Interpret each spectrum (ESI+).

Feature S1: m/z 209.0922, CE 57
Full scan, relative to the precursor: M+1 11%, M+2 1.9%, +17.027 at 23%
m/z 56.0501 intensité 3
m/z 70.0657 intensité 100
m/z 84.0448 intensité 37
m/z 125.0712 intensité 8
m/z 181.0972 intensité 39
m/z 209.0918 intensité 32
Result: Composition C10H13N2O3+; not identified further. Retention time: 1.1 min.
Fragment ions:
  70.0657 C4H8N+
  84.0448 C4H6NO+
  125.0712 C6H9N2O+ (loss of C4H4O2)
  181.0972 C9H13N2O2+ (loss of CO)
  209.0918 C10H13N2O3+ precursor

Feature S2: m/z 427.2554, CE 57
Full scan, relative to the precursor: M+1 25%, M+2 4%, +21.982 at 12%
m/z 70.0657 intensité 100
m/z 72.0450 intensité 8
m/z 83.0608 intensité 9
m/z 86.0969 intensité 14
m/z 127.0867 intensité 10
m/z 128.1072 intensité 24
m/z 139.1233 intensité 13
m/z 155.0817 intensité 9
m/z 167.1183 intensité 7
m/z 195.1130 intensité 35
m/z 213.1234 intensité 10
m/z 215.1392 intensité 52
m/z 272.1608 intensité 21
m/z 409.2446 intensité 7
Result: Ion C20H35N4O6+, likely [M+H]+ of C20H34N4O6; structure open. Retention time: 1.1 min.
Ranked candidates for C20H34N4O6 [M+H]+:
  CC(=O)NC(CC(C)C)C(=O)NCC(=O)N1CCCC1C(=O)NC(C(=O)O)C(C)C (in silico), p=0.12
  none of these, p=0.88
Fragment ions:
  70.0657 C4H8N+
  72.0450 C3H6NO+
  83.0608 C4H7N2+
  86.0969 C5H12N+
  127.0867 C6H11N2O+
  128.1072 C7H14NO+
  139.1233 C8H15N2+
  155.0817 C7H11N2O2+
  167.1183 C9H15N2O+
  195.1130 C10H15N2O2+
  213.1234 C10H17N2O3+
  215.1392 C10H19N2O3+
  272.1608 C12H22N3O4+
  409.2446 C20H33N4O5+ (loss of H2O)

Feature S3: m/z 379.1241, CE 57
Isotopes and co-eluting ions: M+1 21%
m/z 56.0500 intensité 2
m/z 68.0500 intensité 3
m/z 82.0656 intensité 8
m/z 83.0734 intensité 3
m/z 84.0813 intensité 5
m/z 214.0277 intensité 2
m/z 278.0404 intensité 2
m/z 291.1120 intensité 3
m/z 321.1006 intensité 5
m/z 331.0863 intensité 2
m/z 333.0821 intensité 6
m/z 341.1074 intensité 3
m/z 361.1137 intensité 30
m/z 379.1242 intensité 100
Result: [M+H]+ of mefloquine (C17H16F6N2O); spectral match. OC(c1cc(C(F)(F)F)nc2c(C(F)(F)F)cccc12)C1CCCCN1. Retention time: 1.1 min.
Fragment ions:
  56.0500 C3H6N+
  68.0500 C4H6N+
  82.0656 C5H8N+
  84.0813 C5H10N+ tetrahydropyridinium (piperidine type)
  278.0404 C12H6F6N+
  333.0821 C15H11F6N2+ (loss of C2H6O)
  341.1074 C17H14F5N2+ (loss of H3FO)
  361.1137 C17H15F6N2+ (loss of H2O)
  379.1242 C17H17F6N2O+ precursor

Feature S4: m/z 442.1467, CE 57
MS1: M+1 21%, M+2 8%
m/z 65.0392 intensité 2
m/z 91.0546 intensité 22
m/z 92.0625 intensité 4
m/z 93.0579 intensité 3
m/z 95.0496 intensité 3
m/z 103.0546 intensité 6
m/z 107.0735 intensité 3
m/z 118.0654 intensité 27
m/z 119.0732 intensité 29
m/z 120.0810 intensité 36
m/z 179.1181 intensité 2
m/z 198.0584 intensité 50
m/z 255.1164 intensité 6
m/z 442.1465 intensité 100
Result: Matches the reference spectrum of Dofetilide. Formula C19H27N3O5S2, ion [M+H]+, structure CN(CCOc1ccc(NS(C)(=O)=O)cc1)CCc1ccc(NS(C)(=O)=O)cc1. Retention time: 1.1 min.
Fragment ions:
  65.0392 C5H5+
  91.0546 C7H7+ benzyl/tropylium
  95.0496 C6H7O+
  103.0546 C8H7+
  118.0654 C8H8N+
  119.0732 C8H9N+•
  120.0810 C8H10N+
  179.1181 C10H15N2O+
  198.0584 C9H12NO2S+
  255.1164 C12H19N2O2S+
  442.1465 C19H28N3O5S2+ precursor

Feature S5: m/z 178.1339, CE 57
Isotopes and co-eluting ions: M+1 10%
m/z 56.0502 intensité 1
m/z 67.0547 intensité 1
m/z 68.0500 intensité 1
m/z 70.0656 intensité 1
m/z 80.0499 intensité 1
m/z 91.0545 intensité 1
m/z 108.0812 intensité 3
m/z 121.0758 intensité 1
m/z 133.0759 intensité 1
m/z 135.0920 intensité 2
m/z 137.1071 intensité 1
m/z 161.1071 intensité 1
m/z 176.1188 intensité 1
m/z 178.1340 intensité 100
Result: Composition C10H16N3+; not identified further. Retention time: 1.1 min.
Fragment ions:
  56.0502 C3H6N+
  67.0547 C5H7+
  68.0500 C4H6N+
  70.0656 C4H8N+
  80.0499 C5H6N+ (loss of C5H10N2)
  91.0545 C7H7+ (loss of C3H9N3)
  108.0812 C7H10N+ (loss of C3H6N2)
  121.0758 C7H9N2+ (loss of C3H7N)
  133.0759 C8H9N2+ (loss of C2H7N)
  135.0920 C8H11N2+ (loss of C2H5N)
  137.1071 C8H13N2+ (loss of C2H3N)
  161.1071 C10H13N2+ (loss of NH3)
  178.1340 C10H16N3+ precursor

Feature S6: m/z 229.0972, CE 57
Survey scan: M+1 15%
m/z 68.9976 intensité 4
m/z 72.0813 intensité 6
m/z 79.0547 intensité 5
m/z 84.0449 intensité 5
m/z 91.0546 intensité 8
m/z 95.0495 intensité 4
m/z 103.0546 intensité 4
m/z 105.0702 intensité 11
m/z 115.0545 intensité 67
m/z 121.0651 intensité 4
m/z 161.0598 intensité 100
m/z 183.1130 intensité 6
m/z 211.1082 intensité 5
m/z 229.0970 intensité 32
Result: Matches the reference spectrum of Ozagrel. Formula C13H12N2O2, ion [M+H]+, structure c1nccn1Cc1ccc(C=CC(=O)O)cc1. Retention time: 1.1 min.
Fragment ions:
  68.9976 C3HO2+
  79.0547 C6H7+
  91.0546 C7H7+ benzyl/tropylium
  95.0495 C6H7O+
  103.0546 C8H7+
  105.0702 C8H9+
  115.0545 C9H7+
  161.0598 C10H9O2+ (loss of C3H4N2)
  229.0970 C13H13N2O2+ precursor

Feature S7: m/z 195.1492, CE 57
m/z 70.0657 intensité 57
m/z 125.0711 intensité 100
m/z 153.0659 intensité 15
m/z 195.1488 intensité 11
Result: Composition C11H19N2O+; not identified further. Retention time: 1.1 min.
Fragment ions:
  70.0657 C4H8N+
  125.0711 C6H9N2O+ (loss of C5H10)
  195.1488 C11H19N2O+ precursor

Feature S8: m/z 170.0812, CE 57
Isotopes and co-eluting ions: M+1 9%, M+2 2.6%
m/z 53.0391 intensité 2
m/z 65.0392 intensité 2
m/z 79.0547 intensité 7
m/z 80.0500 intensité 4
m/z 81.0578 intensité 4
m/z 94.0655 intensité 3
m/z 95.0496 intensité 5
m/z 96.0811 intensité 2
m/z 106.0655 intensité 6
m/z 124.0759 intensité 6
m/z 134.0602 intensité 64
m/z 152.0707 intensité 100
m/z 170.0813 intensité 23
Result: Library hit: pyridoxine; C8H11NO3; [M+H]+; Cc1ncc(CO)c(CO)c1O. Retention time: 1.1 min.
Fragment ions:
  79.0547 C6H7+ (loss of C2H5NO3)
  80.0500 C5H6N+ (loss of C3H6O3)
  94.0655 C6H8N+ (loss of C2H4O3)
  95.0496 C6H7O+ (loss of C2H5NO2)
  96.0811 C6H10N+ (loss of C2H2O3)
  106.0655 C7H8N+ (loss of CH2O2 + H2O)
  124.0759 C7H10NO+ (loss of CH2O2)
  134.0602 C8H8NO+ (loss of 2 H2O)
  152.0707 C8H10NO2+ (loss of H2O)
  170.0813 C8H12NO3+ precursor

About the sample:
Mass spectrometer: Thermo Q Exactive HF hybrid Orbitrap
Preparation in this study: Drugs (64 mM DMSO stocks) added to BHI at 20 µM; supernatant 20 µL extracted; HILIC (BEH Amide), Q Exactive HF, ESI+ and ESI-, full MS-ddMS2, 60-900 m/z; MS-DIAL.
Sample metadata: run type: pooled QC; sample source: bacterial growth media; chromatography: HILIC; ACQUITY UPLC BEH Amide (150 x 2.1mm,1.7um); factor: Pool
Dataset: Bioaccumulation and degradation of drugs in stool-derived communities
